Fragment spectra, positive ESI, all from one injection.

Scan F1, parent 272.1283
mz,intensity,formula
272.1285,8,precursor
254.2473,5,
226.1226,100,C15H16NO+ (loss of CH2O2)
226.0989,7,
208.1116,8,C15H14N+ (loss of CH2O2 + H2O)
197.9999,4,
197.1535,15,
184.1122,21,C13H14N+ (loss of C3H4O3)
183.1040,10,
182.0980,6,
169.1587,52,
169.0879,5,
168.0804,14,C12H10N+ (loss of C4H8O3)
127.1120,3,
106.0653,7,C7H8N+ (loss of C9H10O3)
95.0859,7,C7H11+ (loss of C9H7NO3)
91.1230,3,
91.0546,13,C7H7+ (loss of C9H11NO3)
83.0691,3,
80.0499,6,C5H6N+ (loss of C11H12O3)
79.0551,4,C6H7+ (loss of C10H11NO3)
71.0497,4,C4H7O+
69.0164,3,
57.0707,4,C4H9+
Result: C16H18NO3+; most likely C16H17NO3 as [M+H]+. No structure assigned. Elutes at 259 s.

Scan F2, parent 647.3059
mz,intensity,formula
349.2157,40,C24H29O2+
217.7821,69,
213.1638,66,C16H21+
181.1007,52,C14H13+
169.1012,43,C13H13+
167.0859,38,C13H11+
157.1013,50,C12H13+
155.0854,50,C12H11+
145.1008,53,C11H13+
143.0857,51,C11H11+
133.0648,40,C9H9O+
131.0855,100,C10H11+
129.0701,79,C10H9+
127.0391,53,C6H7O3+
119.0859,38,C9H11+
117.0701,74,C9H9+
107.0858,38,C8H11+
105.0701,61,C8H9+
101.0237,52,C4H5O3+
97.0289,39,C5H5O2+
95.0859,53,C7H11+
93.0702,65,C7H9+
91.0548,57,C7H7+
85.0290,71,C4H5O2+
81.0705,68,C6H9+
81.0341,38,C5H5O+
79.0548,64,C6H7+
67.0549,73,C5H7+
Result: Ion formula C34H47O12+; adduct and structure open. Elutes at 261 s.

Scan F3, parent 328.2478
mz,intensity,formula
310.2348,4,
303.3414,3,
256.1569,2,
219.0379,5,
219.0124,9,
216.0591,2,
135.1170,4,
121.1009,4,C9H13+
120.0658,100,C4H10NO3+
109.1014,7,C8H13+
107.0861,2,
106.0503,45,C3H8NO3+
102.0554,51,C4H8NO2+
97.1012,4,C7H13+
95.0858,7,C7H11+
88.0394,7,C3H6NO2+
83.0859,9,C6H11+
81.0702,6,C6H9+
74.0606,62,C3H8NO+
69.0703,10,C5H9+
67.0548,7,C5H7+
60.0450,21,C2H6NO+
56.0502,18,C3H6N+
55.0548,6,C4H7+
Result: C18H34NO4+; most likely C18H33NO4 as [M+H]+. No structure assigned. Elutes at 262 s.

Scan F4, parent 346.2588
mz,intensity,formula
310.2378,5,C18H32NO3+ (loss of 2 H2O)
282.2406,4,
254.2475,14,C16H32NO+ (loss of C2H4O4)
215.1431,25,C15H19O+ (loss of C3H17NO4)
173.1328,6,C13H17+ (loss of C5H19NO5)
157.1008,7,C12H13+ (loss of C6H23NO5)
145.1010,6,C11H13+
144.0902,4,
141.9962,4,
120.0656,100,C4H10NO3+
117.9842,4,
102.0553,42,C4H8NO2+
91.0545,17,C7H7+
74.0607,41,C3H8NO+
70.0657,8,C4H8N+
69.0705,6,C5H9+
64.9881,4,
63.9911,4,
58.0658,5,C3H8N+
56.0502,17,C3H6N+
Result: C18H36NO5+; most likely C18H35NO5 as [M+H]+. No structure assigned. Class: Carboxylic acids and derivatives. Elutes at 262 s.

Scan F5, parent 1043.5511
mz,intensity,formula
1043.5514,23,precursor
1026.5259,18,C48H72N11O14+ (loss of NH3)
638.3869,23,
427.2916,17,
409.2802,20,
323.2323,19,
313.2482,28,C17H33N2O3+
299.1347,23,
295.2378,24,C17H31N2O2+
281.1244,21,
278.1134,28,C13H16N3O4+
271.2377,31,C15H31N2O2+
261.0869,19,C13H13N2O4+
253.2275,19,C15H29N2O+
250.1185,17,C12H16N3O3+
233.0920,24,C12H13N2O3+
212.1028,64,C9H14N3O3+
209.1900,43,C14H25O+
209.0919,24,C10H13N2O3+
208.1080,25,C10H14N3O2+
184.2059,100,C12H26N+
184.1081,20,C8H14N3O2+
181.0971,17,C9H13N2O2+
167.0815,36,C8H11N2O2+
157.0608,19,C6H9N2O3+
136.0757,86,C8H10NO+
101.0713,19,C4H9N2O+
87.0558,39,C3H7N2O+
Result: Ion formula C48H75N12O14+; adduct and structure open. Class: Peptidomimetics. Elutes at 263 s.

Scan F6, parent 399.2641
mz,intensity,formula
303.3415,14,
285.1966,13,C18H25N2O+ (loss of C6H10O2)
268.1693,55,C18H22NO+ (loss of C6H13NO2)
251.1431,76,C18H19O+ (loss of C6H16N2O2)
233.1323,15,
223.1483,54,C17H19+ (loss of C7H16N2O3)
209.1324,100,C16H17+ (loss of C8H18N2O3)
209.0983,19,
207.1173,15,C16H15+ (loss of C8H20N2O3)
195.1169,18,C15H15+
181.1015,33,C14H13+
169.1015,16,C13H13+
167.0854,15,C13H11+
157.1015,15,C12H13+
155.0854,22,C12H11+
143.0853,25,C11H11+
131.0858,22,C10H11+
121.0650,38,C8H9O+
119.0860,12,C9H11+
110.0602,12,C6H8NO+
105.0702,12,C8H9+
93.0705,20,C7H9+
91.0549,12,C7H7+
82.0657,24,C5H8N+
81.0704,16,C6H9+
70.0658,42,C4H8N+
68.0502,19,C4H6N+
56.0502,15,C3H6N+
Result: Ion C24H35N2O3+; neutral C24H34N2O3, RDBE 9; structure open. Elutes at 264 s.

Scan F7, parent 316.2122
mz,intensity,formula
220.9632,7,
211.1691,17,C13H23O2+ (loss of C3H7NO3)
193.1589,23,C13H21O+ (loss of C3H9NO4)
183.1743,100,C12H23O+ (loss of C4H7NO4)
175.1481,42,C13H19+ (loss of C3H11NO5)
151.1479,9,C11H19+ (loss of C5H11NO5)
149.1321,8,C11H17+ (loss of C5H13NO5)
147.1171,8,C11H15+ (loss of C5H15NO5)
137.0961,13,C9H13O+ (loss of C7H17NO4)
135.1167,8,C10H15+ (loss of C6H15NO5)
133.1014,15,C10H13+ (loss of C6H17NO5)
123.1169,16,C9H15+ (loss of C7H15NO5)
121.1012,6,C9H13+ (loss of C7H17NO5)
119.0858,15,C9H11+ (loss of C7H19NO5)
111.1170,7,C8H15+
109.1014,37,C8H13+
107.0855,6,C8H11+
106.0504,16,C3H8NO3+
97.1015,21,C7H13+
95.0861,40,C7H11+
93.0700,8,C7H9+
88.0395,6,C3H6NO2+
83.0861,33,C6H11+
81.0704,27,C6H9+
71.0499,15,C4H7O+
69.0705,19,C5H9+
67.0548,8,C5H7+
60.0450,9,C2H6NO+
Result: C16H30NO5+; most likely C16H29NO5 as [M+H]+. No structure assigned. Class: Carboxylic acids and derivatives. Elutes at 266 s.

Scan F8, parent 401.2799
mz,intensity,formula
384.2516,9,
287.2115,9,C18H27N2O+ (loss of C6H10O2)
270.1854,41,C18H24NO+ (loss of C6H13NO2)
253.1584,36,C18H21O+ (loss of C6H16N2O2)
235.1477,11,
225.1638,25,C17H21+ (loss of C7H16N2O3)
220.7787,8,
211.1481,43,C16H19+ (loss of C8H18N2O3)
211.1117,8,C15H15O+ (loss of C9H22N2O2)
184.1327,6,C10H18NO2+
183.1172,15,C14H15+
171.1169,6,C13H15+
169.1010,16,C13H13+
159.1165,9,C12H15+
157.1010,18,C12H13+
155.0860,10,C12H11+
145.1011,12,C11H13+
143.0853,9,C11H11+
133.1010,10,C10H13+
131.0856,8,C10H11+
121.0651,9,C8H9O+
105.0701,8,C8H9+
100.0761,11,C5H10NO+
93.0703,8,C7H9+
84.0813,18,C5H10N+
81.0703,8,C6H9+
70.0657,100,C4H8N+
69.0705,7,C5H9+
Result: Tentative composition C24H37N2O3+. Elutes at 268 s.

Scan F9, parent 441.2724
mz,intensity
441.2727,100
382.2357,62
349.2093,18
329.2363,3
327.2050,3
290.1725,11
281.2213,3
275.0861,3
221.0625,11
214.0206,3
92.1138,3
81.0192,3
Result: Unknown. Elutes at 268 s.

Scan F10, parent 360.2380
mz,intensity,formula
296.2194,3,
263.1373,4,
261.1339,3,
74.0970,100,C4H12N+
70.0656,16,C4H8N+
57.0704,10,C4H9+
Result: Ion formula C18H34NO6+; adduct and structure open. Elutes at 269 s.

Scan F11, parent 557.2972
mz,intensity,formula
425.7984,2,
360.1920,8,C19H26N3O4+ (loss of C10H15NO3)
303.3378,4,
295.1643,5,
263.1386,13,C14H19N2O3+
217.9030,16,
217.8773,5,
170.1177,3,
89.0600,2,
73.0290,3,
70.0658,100,C4H8N+
Result: C29H41N4O7+; most likely C29H40N4O7 as [M+H]+. No structure assigned. Class: Polypeptides. Elutes at 270 s.

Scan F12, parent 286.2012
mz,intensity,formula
243.1329,3,
197.1539,33,C12H21O2+ (loss of C3H7NO2)
169.1588,100,C11H21O+ (loss of C4H7NO3)
161.1324,9,C12H17+ (loss of C3H11NO4)
127.1115,5,C8H15O+ (loss of C7H13NO3)
120.0659,4,C4H10NO3+ (loss of C11H18O)
109.1016,7,C8H13+ (loss of C7H15NO4)
95.0858,14,C7H11+ (loss of C8H17NO4)
81.0702,5,C6H9+
71.0496,13,C4H7O+
60.0451,4,
57.0704,12,C4H9+
Result: Ion formula C15H28NO4+; adduct and structure open. Class: Carboxylic acids and derivatives. Elutes at 271 s.

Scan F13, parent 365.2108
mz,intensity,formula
365.2109,27,precursor
255.1015,24,C16H15O3+ (loss of C8H14)
254.1664,13,C18H22O+•
218.1131,16,
195.0804,13,C14H11O+ (loss of C10H18O2)
171.0802,22,C12H11O+ (loss of C12H18O2)
167.0857,15,C13H11+ (loss of C11H18O3)
159.0803,15,C11H11O+
157.0649,14,C11H9O+
155.0857,14,C12H11+
145.0648,100,C10H9O+
143.0857,15,C11H11+
133.0648,17,C9H9O+
131.0857,22,C10H11+
129.0700,27,C10H9+
121.0648,15,C8H9O+
119.0857,13,C9H11+
117.0701,19,C9H9+
107.0494,23,C7H7O+
105.0703,32,C8H9+
97.0288,13,C5H5O2+
95.0860,17,C7H11+
95.0495,23,C6H7O+
93.0702,23,C7H9+
91.0546,31,C7H7+
81.0704,25,C6H9+
79.0549,24,C6H7+
67.0549,36,C5H7+
Result: Ion formula C24H29O3+; adduct and structure open. Elutes at 272 s.

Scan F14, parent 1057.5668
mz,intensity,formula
1057.5670,28,precursor
1040.5419,20,C49H74N11O14+ (loss of NH3)
652.4024,27,
635.3762,19,
423.2962,18,
392.1564,16,
337.2481,18,
327.2640,23,C18H35N2O3+
309.2533,21,C18H33N2O2+
299.1347,22,
285.2535,32,C16H33N2O2+
281.1242,23,
278.1132,28,C13H16N3O4+
267.2429,18,C16H31N2O+
261.0869,17,C13H13N2O4+
233.0919,26,C12H13N2O3+
212.1028,61,C9H14N3O3+
209.0920,22,C10H13N2O3+
208.1080,23,C10H14N3O2+
198.2216,100,C13H28N+
184.1081,19,C8H14N3O2+
184.0717,18,C7H10N3O3+
181.0971,17,C9H13N2O2+
167.0814,36,C8H11N2O2+
157.0608,18,C6H9N2O3+
136.0757,84,C8H10NO+
101.0713,18,C4H9N2O+
87.0558,37,C3H7N2O+
Result: Ion formula C49H77N12O14+; adduct and structure open. Elutes at 273 s.

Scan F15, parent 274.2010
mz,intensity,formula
155.1432,5,C10H19O+ (loss of C4H9NO3)
120.0657,100,C4H10NO3+ (loss of C10H18O)
102.0553,51,C4H8NO2+ (loss of C10H20O2)
95.0859,6,C7H11+ (loss of C7H17NO4)
85.1017,9,C6H13+ (loss of C8H15NO4)
81.0705,6,C6H9+ (loss of C8H19NO4)
74.0606,57,C3H8NO+
71.0861,17,C5H11+
57.0705,10,C4H9+
56.0502,19,C3H6N+
Result: C14H28NO4+; most likely C14H27NO4 as [M+H]+. No structure assigned. Elutes at 273 s.
Chance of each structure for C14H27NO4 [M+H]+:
  Thr-C10:0, CCCCCCCCCC(=O)NC(C(=O)O)C(C)O (in silico) 0.11
  not listed 0.89

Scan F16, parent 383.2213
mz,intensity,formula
195.1167,38,C15H15+ (loss of C9H16O4)
183.1168,40,C14H15+
181.1012,43,C14H13+
169.1011,50,C13H13+
167.0861,44,C13H11+
159.1172,38,C12H15+
157.1011,51,C12H13+
155.0855,51,C12H11+
145.1013,38,C11H13+
145.0648,41,
143.0855,84,C11H11+
133.1012,53,C10H13+
133.0651,55,
131.0858,90,C10H11+
129.0699,79,C10H9+
119.0858,56,C9H11+
119.0495,49,
117.0701,81,C9H9+
107.0859,40,C8H11+
107.0495,47,
105.0702,88,C8H9+
95.0859,75,C7H11+
95.0494,38,C6H7O+
93.0704,87,C7H9+
91.0547,99,C7H7+
81.0704,100,C6H9+
79.0548,94,C6H7+
67.0549,83,C5H7+
Result: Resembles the [M+H-2H2O]+ spectrum of Iloprost (CC#CCC(C)C(O)C=CC1C(O)CC2CC(=CCCCC(=O)O)CC21, m/z 325.2162); the precursor differs by +C2H2O2. That gives C24H31O4+. Treat the relationship as a lead only. Elutes at 276 s.

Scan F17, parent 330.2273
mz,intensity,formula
312.2169,7,C17H30NO4+ (loss of H2O)
303.3496,5,
303.3098,5,
261.7294,2,
211.1695,19,C13H23O2+ (loss of C4H9NO3)
193.1585,7,C13H21O+ (loss of C4H11NO4)
183.1743,100,C12H23O+ (loss of C5H9NO4)
175.1487,13,C13H19+ (loss of C4H13NO5)
156.0656,3,
137.0958,5,C9H13O+ (loss of C8H19NO4)
133.1007,5,C10H13+ (loss of C7H19NO5)
123.1171,10,C9H15+
120.9343,2,
120.0654,11,C4H10NO3+
119.0857,6,C9H11+
109.1013,20,C8H13+
106.0501,4,
102.0552,8,C4H8NO2+
97.1015,5,C7H13+
95.0860,18,C7H11+
83.0858,11,C6H11+
81.0706,15,C6H9+
74.0605,9,C3H8NO+
71.0498,10,C4H7O+
69.0704,11,C5H9+
67.0549,7,C5H7+
60.0449,4,
55.0549,5,C4H7+
Result: C17H32NO5+; most likely C17H31NO5 as [M+H]+. No structure assigned. Elutes at 276 s.

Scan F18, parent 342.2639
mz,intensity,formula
313.3666,3,
212.9921,2,
211.1487,4,
152.9394,2,
121.1017,2,C9H13+
120.0658,100,C4H10NO3+
109.1014,5,C8H13+
102.0554,48,C4H8NO2+
95.0857,3,C7H11+
84.0446,2,C4H6NO+
83.0861,5,C6H11+
81.0703,5,C6H9+
74.0607,55,C3H8NO+
69.0704,9,C5H9+
67.0548,5,C5H7+
57.0343,2,C3H5O+
56.0502,17,C3H6N+
55.0550,2,C4H7+
Result: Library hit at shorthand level: FA 15:1 amide of threonine | C19H35NO4 | [M+H]+. Elutes at 279 s.

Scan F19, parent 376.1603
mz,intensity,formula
367.0695,4,
303.3141,11,
232.1173,8,
214.1073,57,C10H16NO4+ (loss of C6H10O5)
188.9780,3,
186.1127,21,C9H16NO3+ (loss of C7H10O6)
168.1018,100,C9H14NO2+
145.0491,7,C6H9O4+
132.1024,19,C6H14NO2+
127.0391,26,C6H7O3+
109.0284,11,C6H5O2+
101.0236,8,C4H5O3+
100.0397,96,C4H6NO2+
99.0441,9,C5H7O2+
97.0650,4,
97.0287,7,C5H5O2+
86.0969,79,C5H12N+
85.0288,16,C4H5O2+
81.0340,11,C5H5O+
73.0288,10,C3H5O2+
71.0497,4,C4H7O+
69.0704,31,C5H9+
69.0341,24,C4H5O+
60.8859,3,
57.0341,5,C3H5O+
55.0186,4,
Result: Ion formula C16H26NO9+; adduct and structure open. Elutes at 280 s.

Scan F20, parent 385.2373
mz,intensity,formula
213.1637,10,C16H21+ (loss of C8H12O4)
207.1169,12,C16H15+ (loss of C8H18O4)
197.1323,10,C15H17+ (loss of C9H16O4)
181.1011,10,C14H13+
171.1168,11,C13H15+
169.1012,18,C13H13+
167.0855,15,C13H11+
157.1012,19,C12H13+
155.0855,16,C12H11+
145.1011,11,C11H13+
145.0648,9,C10H9O+
143.0856,13,C11H11+
131.0856,50,C10H11+
129.0700,30,C10H9+
125.0963,13,C8H13O+
123.0442,10,C7H7O2+
119.0857,10,C9H11+
117.0701,33,C9H9+
105.0702,11,C8H9+
97.1016,100,C7H13+
95.0860,12,C7H11+
95.0496,14,C6H7O+
93.0703,10,C7H9+
91.0547,13,C7H7+
81.0704,36,C6H9+
79.0548,14,C6H7+
67.0549,22,C5H7+
55.0549,33,C4H7+
Result: Ion formula C24H33O4+; adduct and structure open. Elutes at 282 s.

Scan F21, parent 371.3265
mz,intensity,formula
371.3248,14,precursor
303.3266,11,
285.0089,14,
147.1130,20,C6H15N2O2+
130.0863,44,C6H12NO2+
129.1023,53,C6H13N2O+
119.0857,4,C9H11+
91.0577,23,
84.0812,100,C5H10N+
73.0474,6,
71.0862,4,C5H11+
52.0362,4,
Result: Ion formula C21H43N2O3+; adduct and structure open. Class: Carboxylic acids and derivatives. Elutes at 282 s.

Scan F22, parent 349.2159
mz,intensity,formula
349.2161,100,precursor
238.1714,44,C18H22+•
237.1635,31,C18H21+ (loss of C6H8O2)
223.1482,27,C17H19+ (loss of C7H10O2)
221.1323,23,C17H17+ (loss of C7H12O2)
209.1324,44,C16H17+ (loss of C8H12O2)
207.1167,27,C16H15+ (loss of C8H14O2)
197.1326,24,C15H17+ (loss of C9H12O2)
195.1168,43,C15H15+ (loss of C9H14O2)
185.1325,27,C14H17+ (loss of C10H12O2)
183.1169,38,C14H15+ (loss of C10H14O2)
181.1012,54,C14H13+ (loss of C10H16O2)
169.1012,49,C13H13+ (loss of C11H16O2)
167.0855,48,C13H11+ (loss of C11H18O2)
157.1012,32,C12H13+ (loss of C12H16O2)
155.0855,54,C12H11+ (loss of C12H18O2)
143.0856,37,C11H11+
141.0700,28,C11H9+
131.0857,39,C10H11+
129.0700,53,C10H9+
117.0702,32,C9H9+
105.0702,40,C8H9+
95.0859,23,C7H11+
93.0704,29,C7H9+
91.0547,38,C7H7+
81.0705,32,C6H9+
79.0548,37,C6H7+
67.0549,39,C5H7+
Result: Ion formula C24H29O2+; adduct and structure open. Elutes at 283 s.

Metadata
The study covers: Botrytis cinerea, Bacillus subtilis
Mass spectrometer: Q Exactive HF
Preparation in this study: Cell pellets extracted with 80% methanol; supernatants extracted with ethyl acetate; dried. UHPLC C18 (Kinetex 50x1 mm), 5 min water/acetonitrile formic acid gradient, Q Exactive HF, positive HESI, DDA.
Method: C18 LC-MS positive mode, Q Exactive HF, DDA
Data set: Botrytis-Bacillus - Interaction
Tags: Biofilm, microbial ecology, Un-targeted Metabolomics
